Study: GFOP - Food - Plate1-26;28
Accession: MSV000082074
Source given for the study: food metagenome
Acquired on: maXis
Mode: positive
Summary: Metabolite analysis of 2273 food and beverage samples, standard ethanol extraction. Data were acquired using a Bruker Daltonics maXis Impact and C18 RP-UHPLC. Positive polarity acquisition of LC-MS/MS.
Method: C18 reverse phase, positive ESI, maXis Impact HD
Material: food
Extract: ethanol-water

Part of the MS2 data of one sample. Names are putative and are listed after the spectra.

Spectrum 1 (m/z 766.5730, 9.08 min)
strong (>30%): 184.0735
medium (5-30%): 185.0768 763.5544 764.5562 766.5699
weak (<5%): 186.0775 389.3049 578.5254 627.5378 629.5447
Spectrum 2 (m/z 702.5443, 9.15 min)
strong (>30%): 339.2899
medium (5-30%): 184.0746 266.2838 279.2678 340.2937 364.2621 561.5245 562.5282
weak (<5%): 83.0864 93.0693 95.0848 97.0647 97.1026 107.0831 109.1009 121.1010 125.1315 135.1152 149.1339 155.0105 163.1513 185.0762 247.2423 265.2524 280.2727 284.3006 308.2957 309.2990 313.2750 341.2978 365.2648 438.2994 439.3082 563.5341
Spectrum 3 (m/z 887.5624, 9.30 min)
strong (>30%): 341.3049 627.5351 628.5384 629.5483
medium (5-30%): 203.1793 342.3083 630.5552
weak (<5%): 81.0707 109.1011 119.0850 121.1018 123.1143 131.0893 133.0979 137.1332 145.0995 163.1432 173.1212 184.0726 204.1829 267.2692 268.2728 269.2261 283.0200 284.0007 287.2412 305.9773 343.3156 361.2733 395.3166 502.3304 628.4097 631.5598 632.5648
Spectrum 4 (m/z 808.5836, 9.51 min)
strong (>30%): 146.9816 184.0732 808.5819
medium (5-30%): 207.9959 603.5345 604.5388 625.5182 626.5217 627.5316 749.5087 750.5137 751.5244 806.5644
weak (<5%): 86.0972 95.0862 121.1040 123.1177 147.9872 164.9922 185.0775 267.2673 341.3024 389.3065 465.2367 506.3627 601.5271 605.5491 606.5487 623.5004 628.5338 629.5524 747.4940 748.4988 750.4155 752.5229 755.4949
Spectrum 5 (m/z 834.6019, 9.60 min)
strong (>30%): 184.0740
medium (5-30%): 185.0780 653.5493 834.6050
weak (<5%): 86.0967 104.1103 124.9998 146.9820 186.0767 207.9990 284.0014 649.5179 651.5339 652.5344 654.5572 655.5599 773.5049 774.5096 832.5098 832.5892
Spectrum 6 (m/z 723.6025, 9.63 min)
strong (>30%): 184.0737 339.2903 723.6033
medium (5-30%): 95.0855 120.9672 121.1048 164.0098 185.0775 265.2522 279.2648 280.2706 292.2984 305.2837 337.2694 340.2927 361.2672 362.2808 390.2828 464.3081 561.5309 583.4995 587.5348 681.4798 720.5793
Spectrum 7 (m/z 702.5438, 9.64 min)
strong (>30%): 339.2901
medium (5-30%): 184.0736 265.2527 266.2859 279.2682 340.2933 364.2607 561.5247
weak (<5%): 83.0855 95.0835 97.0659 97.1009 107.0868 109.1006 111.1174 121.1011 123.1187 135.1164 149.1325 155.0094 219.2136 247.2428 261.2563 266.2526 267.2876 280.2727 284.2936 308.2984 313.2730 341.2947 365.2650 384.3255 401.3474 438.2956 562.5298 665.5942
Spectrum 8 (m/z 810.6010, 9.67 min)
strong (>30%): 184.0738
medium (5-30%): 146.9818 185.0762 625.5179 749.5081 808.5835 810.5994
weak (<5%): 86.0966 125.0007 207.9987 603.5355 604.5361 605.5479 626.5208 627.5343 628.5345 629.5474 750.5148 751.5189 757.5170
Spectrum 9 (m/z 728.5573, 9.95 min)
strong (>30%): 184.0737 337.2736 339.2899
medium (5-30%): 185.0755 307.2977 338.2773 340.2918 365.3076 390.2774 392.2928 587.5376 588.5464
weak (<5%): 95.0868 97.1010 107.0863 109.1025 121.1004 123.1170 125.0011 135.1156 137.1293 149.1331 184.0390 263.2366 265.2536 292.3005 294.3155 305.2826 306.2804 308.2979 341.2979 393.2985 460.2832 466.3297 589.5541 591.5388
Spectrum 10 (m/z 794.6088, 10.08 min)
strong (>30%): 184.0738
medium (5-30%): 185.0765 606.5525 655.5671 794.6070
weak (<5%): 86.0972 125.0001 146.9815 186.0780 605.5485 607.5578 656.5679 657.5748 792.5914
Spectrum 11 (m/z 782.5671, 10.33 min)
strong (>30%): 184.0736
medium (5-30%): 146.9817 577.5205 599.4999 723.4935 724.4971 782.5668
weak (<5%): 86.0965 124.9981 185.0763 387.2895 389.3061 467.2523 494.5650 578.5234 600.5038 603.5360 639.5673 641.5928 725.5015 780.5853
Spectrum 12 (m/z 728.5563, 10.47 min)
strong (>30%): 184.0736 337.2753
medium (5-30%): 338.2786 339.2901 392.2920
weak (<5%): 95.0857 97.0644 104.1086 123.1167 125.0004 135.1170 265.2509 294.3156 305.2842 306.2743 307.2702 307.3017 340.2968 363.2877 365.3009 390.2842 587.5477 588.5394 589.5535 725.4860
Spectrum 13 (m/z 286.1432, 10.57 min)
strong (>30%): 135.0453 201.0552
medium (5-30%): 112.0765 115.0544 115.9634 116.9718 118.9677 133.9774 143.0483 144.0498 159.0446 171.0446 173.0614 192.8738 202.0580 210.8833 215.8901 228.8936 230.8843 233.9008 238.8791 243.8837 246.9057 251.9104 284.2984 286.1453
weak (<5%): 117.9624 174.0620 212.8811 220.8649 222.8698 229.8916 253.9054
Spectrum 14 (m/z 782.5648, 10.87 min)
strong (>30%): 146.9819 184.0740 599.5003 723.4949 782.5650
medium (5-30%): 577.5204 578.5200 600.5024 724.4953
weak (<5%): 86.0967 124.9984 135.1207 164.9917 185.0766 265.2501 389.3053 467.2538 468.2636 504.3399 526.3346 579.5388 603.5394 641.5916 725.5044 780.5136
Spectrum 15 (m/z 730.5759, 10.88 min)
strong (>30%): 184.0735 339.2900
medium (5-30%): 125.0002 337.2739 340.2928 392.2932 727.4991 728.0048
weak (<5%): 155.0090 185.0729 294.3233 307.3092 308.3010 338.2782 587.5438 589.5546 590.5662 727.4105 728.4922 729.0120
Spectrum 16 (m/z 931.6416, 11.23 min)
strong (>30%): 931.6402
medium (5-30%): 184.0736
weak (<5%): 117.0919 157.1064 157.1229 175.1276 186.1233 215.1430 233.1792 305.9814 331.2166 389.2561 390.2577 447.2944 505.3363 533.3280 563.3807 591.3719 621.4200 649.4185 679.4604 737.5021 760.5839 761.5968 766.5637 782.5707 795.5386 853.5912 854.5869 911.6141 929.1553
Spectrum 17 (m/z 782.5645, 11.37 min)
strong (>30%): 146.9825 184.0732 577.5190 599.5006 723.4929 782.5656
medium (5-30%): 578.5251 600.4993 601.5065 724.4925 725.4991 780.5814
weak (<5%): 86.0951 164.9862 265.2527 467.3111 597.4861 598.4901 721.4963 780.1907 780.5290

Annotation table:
1 (766.5730): [M+H]+ of PC O-36:5, C44H80NO7P (rule-based lipid annotation).
Assigned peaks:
766.5699 C44H81NO7P+ precursor
184.0735 C5H15NO4P+
2 (702.5443): Ion formula C39H77NO7P+; adduct and structure open. Class: Glycerophospholipids.
Assigned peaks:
561.5245 C37H69O3+
364.2621 C18H39NO4P+
339.2899 C21H39O3+
279.2678 C19H35O+
266.2838 C18H36N+
265.2524 C18H33O+
3 (887.5624): C47H84O13P+; most likely C47H83O13P as [M+H]+. No structure assigned. Class: Glycerophospholipids.
Assigned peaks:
627.5351 C41H71O4+
341.3049 C21H41O3+
269.2261 C20H29+
203.1793 C15H23+
4 (808.5836): Ion formula C44H84NNaO8P+; adduct and structure open. Class: Glycerophospholipids. This ion alone may not settle the call.
Assigned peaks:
808.5819 C44H84NNaO8P+ precursor
751.5244 C41H77NaO8P+
749.5087 C41H75NaO8P+
627.5316 C39H72NaO4+
146.9816 C2H5NaO4P+
86.0972 C5H12N+
5 (834.6019): Level 3: PC 40:6 | C48H84NO8P | [M+H]+. Only the total of carbons and double bonds is known.
Assigned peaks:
834.6050 C48H85NO8P+ precursor
184.0740 C5H15NO4P+
6 (723.6025): No annotation.
7 (702.5438): Ion formula C39H77NO7P+; adduct and structure open. Class: Glycerophospholipids.
Assigned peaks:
561.5247 C37H69O3+
364.2607 C18H39NO4P+
339.2901 C21H39O3+
279.2682 C19H35O+
265.2527 C18H33O+
184.0736 C5H15NO4P+
8 (810.6010): C46H85NO8P+; most likely C46H84NO8P as [M+H]+. No structure assigned. Class: Glycerophospholipids.
Assigned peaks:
810.5994 C46H85NO8P+ precursor
184.0738 C5H15NO4P+
9 (728.5573): Ion formula C41H79NO7P+; adduct and structure open. Class: Glycerophospholipids.
Assigned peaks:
588.5464 C35H75NO3P+
392.2928 C20H43NO4P+
390.2774 C20H41NO4P+
339.2899 C21H39O3+
337.2736 C21H37O3+
294.3155 C20H40N+
184.0737 C5H15NO4P+
10 (794.6088): ether phosphatidylcholine; PC O-38:5; C46H84NO7P; [M+H]+.
Assigned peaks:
794.6070 C46H85NO7P+ precursor
655.5671 C43H75O4+
184.0738 C5H15NO4P+
11 (782.5671): Ion formula C42H82NNaO8P+; adduct and structure open. Class: Glycerophospholipids.
Assigned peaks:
782.5668 C42H82NNaO8P+ precursor
723.4935 C39H73NaO8P+
599.4999 C37H68NaO4+
577.5205 C37H69O4+
146.9817 C2H5NaO4P+
12 (728.5563): Ion formula C41H79NO7P+; adduct and structure open. Class: Glycerophospholipids.
Assigned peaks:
392.2920 C20H43NO4P+
339.2901 C21H39O3+
337.2753 C21H37O3+
184.0736 C5H15NO4P+
13 (286.1432): Ion formula C17H20NO3+; adduct and structure open. Class: Benzodioxoles.
Assigned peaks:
286.1453 C17H20NO3+ precursor
201.0552 C12H9O3+
171.0446 C11H7O2+
159.0446 C10H7O2+
143.0483 C10H7O+
115.0544 C9H7+
112.0765 C6H10NO+
14 (782.5648): Ion formula C42H82NNaO8P+; adduct and structure open. Class: Glycerophospholipids.
Assigned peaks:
782.5650 C42H82NNaO8P+ precursor
723.4949 C39H73NaO8P+
599.5003 C37H68NaO4+
577.5204 C37H69O4+
146.9819 C2H5NaO4P+
86.0967 C5H12N+
15 (730.5759): Ion formula C41H81NO7P+; adduct and structure open. Class: Glycerophospholipids.
Assigned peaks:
392.2932 C20H43NO4P+
339.2900 C21H39O3+
337.2739 C21H37O3+
184.0735 C5H15NO4P+
125.0002 C2H6O4P+
16 (931.6416): No annotation.
17 (782.5645): [M+Na]+ of PC 34:1, C42H82NO8P.
Assigned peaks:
782.5656 C42H82NNaO8P+ precursor
723.4929 C39H73NaO8P+
599.5006 C37H68NaO4+
146.9825 C2H5NaO4P+
